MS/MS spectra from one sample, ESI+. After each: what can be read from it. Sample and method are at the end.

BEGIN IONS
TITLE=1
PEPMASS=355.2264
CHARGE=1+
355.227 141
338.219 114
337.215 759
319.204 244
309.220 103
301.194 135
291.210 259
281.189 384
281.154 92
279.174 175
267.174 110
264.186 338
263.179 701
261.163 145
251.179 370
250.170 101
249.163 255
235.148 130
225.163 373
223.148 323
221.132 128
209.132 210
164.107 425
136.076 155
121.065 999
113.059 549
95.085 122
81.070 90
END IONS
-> Assigned ions: 337.215 C23H29O2+, 263.179 C20H23+, 121.065 C8H9O+. The ion is C23H31O3+. (p = 0.98). RT = 5.4 min

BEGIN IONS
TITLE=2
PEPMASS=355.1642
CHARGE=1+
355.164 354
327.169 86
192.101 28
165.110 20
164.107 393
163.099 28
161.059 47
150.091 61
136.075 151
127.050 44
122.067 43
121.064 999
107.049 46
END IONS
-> The ion is C20H23N2O4+. Class: Carboxylic acids and derivatives. (p = 1.00). RT = 5.4 min

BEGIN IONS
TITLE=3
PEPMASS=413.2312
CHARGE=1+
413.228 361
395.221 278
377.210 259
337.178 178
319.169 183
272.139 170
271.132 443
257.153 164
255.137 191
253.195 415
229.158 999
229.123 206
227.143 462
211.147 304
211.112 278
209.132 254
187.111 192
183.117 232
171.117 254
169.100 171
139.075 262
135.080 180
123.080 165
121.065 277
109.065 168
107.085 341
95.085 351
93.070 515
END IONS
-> The ion is C25H33O5+. (p = 1.00). RT = 5.4 min

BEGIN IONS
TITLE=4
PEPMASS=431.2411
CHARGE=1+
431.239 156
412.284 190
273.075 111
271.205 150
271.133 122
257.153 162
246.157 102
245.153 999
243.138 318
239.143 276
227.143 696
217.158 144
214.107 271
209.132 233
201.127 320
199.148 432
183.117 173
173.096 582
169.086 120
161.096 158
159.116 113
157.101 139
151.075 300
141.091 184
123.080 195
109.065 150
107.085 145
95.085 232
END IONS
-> Tentative composition C25H35O6+. Another ion of the same compound would help confirm this. (p = 0.68). RT = 5.4 min

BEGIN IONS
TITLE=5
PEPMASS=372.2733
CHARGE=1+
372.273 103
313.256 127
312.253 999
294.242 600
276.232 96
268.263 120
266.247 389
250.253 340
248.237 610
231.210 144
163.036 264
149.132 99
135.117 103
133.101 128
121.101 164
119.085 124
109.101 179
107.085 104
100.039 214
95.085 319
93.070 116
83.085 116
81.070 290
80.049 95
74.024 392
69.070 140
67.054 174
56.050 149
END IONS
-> Fragments: 312.253 C18H34NO3+, 248.237 C17H30N+. The ion is C20H38NO5+. Class: Carboxylic acids and derivatives. (p = 0.99). RT = 5.5 min

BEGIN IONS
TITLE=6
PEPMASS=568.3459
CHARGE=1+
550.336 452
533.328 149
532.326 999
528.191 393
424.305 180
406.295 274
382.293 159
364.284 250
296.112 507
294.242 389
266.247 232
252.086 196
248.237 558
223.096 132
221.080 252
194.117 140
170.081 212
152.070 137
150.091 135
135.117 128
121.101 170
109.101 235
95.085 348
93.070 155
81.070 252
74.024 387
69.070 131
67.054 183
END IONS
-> Tentative composition C30H50NO9+. (p = 0.83). RT = 5.5 min

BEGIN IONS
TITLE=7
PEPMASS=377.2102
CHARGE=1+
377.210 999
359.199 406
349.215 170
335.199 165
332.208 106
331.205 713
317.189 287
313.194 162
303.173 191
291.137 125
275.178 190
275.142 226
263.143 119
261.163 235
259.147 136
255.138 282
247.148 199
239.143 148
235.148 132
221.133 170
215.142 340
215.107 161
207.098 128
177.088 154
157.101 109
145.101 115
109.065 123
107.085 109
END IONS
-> Main product ions: 359.199 C25H27O2+, 331.205 C24H27O+. The ion is C25H29O3+. (p = 0.99). RT = 5.5 min

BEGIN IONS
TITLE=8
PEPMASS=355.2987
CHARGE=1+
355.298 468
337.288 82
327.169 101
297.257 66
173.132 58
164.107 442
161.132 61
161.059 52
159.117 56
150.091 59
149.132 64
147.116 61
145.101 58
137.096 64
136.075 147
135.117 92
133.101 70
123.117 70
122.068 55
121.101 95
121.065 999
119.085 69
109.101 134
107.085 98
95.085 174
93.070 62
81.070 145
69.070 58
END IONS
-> The ion is C25H39O+. Another ion of the same compound would help confirm this. (p = 0.95). RT = 5.5 min

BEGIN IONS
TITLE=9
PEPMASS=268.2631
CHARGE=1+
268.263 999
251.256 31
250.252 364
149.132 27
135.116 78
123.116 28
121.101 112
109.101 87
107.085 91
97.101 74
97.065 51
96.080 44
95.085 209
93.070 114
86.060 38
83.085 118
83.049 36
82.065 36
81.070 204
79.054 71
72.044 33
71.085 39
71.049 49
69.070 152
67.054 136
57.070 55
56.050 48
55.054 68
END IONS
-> The ion is C17H34NO+. (p = 1.00). RT = 5.6 min

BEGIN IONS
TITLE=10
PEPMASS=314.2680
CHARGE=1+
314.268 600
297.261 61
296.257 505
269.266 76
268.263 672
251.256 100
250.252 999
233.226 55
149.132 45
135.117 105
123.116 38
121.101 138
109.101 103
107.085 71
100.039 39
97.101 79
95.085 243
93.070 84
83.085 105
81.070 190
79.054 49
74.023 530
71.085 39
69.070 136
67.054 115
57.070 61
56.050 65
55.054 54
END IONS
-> The ion is C18H36NO3+. (p = 1.00). RT = 5.6 min

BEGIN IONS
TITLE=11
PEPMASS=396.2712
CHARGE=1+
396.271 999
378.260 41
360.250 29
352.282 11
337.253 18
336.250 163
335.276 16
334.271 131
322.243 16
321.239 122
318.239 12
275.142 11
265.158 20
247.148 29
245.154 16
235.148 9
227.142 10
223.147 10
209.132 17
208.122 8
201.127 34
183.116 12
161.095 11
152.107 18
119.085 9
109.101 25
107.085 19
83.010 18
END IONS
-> Fragments: 378.260 C20H37NNaO4+, 336.250 C18H35NNaO3+, 334.271 C19H37NNaO2+, 321.239 C18H34NaO3+, 201.127 C14H17O+, 109.101 C8H13+. Ion C20H39NNaO5+, likely [M+Na]+ of C20H39NO5; structure open. (p = 1.00). RT = 5.6 min

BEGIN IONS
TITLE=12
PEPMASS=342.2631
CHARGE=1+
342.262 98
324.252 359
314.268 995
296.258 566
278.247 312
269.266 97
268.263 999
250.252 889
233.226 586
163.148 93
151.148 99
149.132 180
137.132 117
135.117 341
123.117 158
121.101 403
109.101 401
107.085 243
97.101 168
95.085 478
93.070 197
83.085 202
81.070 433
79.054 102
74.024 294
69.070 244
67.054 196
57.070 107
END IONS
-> The ion is C19H36NO4+. (p = 0.99). RT = 5.6 min

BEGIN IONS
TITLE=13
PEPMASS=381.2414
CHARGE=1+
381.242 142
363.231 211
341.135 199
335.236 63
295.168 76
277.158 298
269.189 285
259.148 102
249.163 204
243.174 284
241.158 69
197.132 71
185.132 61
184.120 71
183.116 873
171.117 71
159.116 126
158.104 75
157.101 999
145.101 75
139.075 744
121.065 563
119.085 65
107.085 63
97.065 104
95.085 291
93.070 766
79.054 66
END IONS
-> The ion is C25H33O3+. (p = 0.99). RT = 5.6 min

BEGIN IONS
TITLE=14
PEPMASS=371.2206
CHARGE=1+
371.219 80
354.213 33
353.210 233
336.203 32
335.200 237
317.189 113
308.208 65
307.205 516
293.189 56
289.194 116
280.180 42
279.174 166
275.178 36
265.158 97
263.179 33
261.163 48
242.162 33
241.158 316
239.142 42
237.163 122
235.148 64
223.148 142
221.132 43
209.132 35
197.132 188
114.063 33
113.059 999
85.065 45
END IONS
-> The ion is C23H31O4+. (p = 0.99). RT = 5.6 min

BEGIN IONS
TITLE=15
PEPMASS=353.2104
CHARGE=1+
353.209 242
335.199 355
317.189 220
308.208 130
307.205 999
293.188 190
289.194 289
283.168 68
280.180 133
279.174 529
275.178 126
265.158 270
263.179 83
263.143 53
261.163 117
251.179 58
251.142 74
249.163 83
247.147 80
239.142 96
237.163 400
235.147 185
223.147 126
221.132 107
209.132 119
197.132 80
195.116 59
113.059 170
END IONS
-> The ion is C23H29O3+. (p = 1.00) Possibly an in-source product of scan 14. RT = 5.7 min

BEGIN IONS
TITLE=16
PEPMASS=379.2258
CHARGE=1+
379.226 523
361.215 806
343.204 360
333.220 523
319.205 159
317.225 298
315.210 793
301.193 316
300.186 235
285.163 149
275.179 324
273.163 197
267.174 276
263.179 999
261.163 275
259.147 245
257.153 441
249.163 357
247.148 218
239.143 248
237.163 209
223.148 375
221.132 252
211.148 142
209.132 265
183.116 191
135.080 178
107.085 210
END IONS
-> Main product ions: 361.215 C25H29O2+, 333.220 C24H29O+, 315.210 C24H27+, 263.179 C20H23+. The ion is C25H31O3+. (p = 0.99). RT = 5.7 min

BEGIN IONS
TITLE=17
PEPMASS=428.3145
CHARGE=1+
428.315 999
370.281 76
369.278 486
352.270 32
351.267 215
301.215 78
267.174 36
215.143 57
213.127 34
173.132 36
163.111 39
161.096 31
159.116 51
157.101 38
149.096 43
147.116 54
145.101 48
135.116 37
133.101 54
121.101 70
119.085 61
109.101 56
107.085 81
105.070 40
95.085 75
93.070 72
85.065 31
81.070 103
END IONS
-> The ion is C27H42NO3+. (p = 0.93). RT = 5.7 min

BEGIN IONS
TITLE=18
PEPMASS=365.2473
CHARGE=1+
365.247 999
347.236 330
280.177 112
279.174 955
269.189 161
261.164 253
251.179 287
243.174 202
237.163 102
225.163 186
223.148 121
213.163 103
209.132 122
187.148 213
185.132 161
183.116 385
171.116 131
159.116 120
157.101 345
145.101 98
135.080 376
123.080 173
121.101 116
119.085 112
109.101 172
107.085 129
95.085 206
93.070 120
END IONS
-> The ion is best explained as C25H33O2+. RT = 5.7 min

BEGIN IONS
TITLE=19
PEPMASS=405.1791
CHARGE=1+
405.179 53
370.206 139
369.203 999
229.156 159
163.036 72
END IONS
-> Ion C21H31ClNaO4+, likely [M+Na]+ of C21H31ClO4; structure open. Class: Prenol lipids. (p = 0.97). RT = 5.7 min

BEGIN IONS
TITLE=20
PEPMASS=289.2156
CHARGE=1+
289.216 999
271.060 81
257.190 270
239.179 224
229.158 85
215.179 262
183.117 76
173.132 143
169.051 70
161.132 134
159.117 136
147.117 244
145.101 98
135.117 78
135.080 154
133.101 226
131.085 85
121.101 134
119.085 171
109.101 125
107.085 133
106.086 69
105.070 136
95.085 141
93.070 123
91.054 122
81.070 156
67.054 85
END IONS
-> The ion is C19H29O2+. (p = 1.00). RT = 5.8 min

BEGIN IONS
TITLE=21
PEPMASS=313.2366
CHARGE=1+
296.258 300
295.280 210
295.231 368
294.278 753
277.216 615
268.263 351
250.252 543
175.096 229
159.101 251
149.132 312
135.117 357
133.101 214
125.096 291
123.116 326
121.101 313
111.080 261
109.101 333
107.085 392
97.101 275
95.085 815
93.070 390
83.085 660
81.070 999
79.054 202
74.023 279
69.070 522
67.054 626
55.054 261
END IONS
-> Fragment formulas: 95.085 C7H11+, 83.085 C6H11+, 81.070 C6H9+. The ion is C18H33O4+. (p = 1.00). RT = 5.9 min

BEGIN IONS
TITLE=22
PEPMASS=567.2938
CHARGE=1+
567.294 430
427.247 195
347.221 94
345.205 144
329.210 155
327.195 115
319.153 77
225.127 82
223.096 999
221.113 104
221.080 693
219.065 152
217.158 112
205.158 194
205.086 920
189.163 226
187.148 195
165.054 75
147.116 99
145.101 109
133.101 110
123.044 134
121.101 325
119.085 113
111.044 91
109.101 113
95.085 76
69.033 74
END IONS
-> The ion is C33H43O8+. (p = 0.95). RT = 5.9 min

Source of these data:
Source: Alternaria
Acquired on: Q Exactive
Study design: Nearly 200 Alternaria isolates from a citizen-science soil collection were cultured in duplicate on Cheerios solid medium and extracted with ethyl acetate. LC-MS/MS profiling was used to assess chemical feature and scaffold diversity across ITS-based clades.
Extract: ethyl acetate
Method: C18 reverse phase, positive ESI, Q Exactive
Time: 3 weeks
Material: fungal culture extract
Project: Chemical and Genetic Fungal Diversity
